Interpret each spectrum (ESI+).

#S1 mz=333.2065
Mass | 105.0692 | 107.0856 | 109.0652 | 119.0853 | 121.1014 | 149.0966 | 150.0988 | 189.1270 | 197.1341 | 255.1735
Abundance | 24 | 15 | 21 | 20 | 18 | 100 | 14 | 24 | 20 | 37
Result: Composition C20H29O4+; not identified further. RT = 8.8 min.
Peak formulas, by exact mass: 255.1735: C18H23O+ loss of C2H6O3; 189.1270: C13H17O+ loss of C7H12O3; 149.0966: C10H13O+ loss of C10H16O3; 121.1014: C9H13+; 119.0853: C9H11+; 109.0652: C7H9O+; 107.0856: C8H11+; 105.0692: C8H9+

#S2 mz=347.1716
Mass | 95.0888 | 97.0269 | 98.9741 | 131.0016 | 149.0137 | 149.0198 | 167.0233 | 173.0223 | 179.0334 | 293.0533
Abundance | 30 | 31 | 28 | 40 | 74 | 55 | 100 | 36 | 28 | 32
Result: Not annotated. RT = 9.3 min

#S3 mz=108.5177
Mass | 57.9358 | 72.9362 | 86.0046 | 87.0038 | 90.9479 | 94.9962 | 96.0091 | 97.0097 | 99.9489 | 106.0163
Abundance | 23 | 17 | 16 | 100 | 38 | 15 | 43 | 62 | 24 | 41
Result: No confident match or formula. RT = 9.1 min

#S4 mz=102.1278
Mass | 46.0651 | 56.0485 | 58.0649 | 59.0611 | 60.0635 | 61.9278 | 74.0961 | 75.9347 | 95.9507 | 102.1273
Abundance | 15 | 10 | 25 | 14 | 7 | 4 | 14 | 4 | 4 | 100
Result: Ion C6H16N+, likely [M+H]+ of C6H15N; structure open. RT = 9.1 min.
Peak formulas, by exact mass: 102.1273: C6H16N+ precursor; 74.0961: C4H12N+ loss of C2H4; 58.0649: C3H8N+ loss of C3H8; 46.0651: C2H8N+ loss of C4H8

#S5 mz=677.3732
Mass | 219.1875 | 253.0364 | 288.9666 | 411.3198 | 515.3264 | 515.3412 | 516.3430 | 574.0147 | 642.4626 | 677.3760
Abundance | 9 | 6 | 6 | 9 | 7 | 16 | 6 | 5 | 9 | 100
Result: No annotation. RT = 9.3 min

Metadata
Sample origin: Dictyotales
Mass spectrometer: UHPLC-ESI-MS qTof
Preparation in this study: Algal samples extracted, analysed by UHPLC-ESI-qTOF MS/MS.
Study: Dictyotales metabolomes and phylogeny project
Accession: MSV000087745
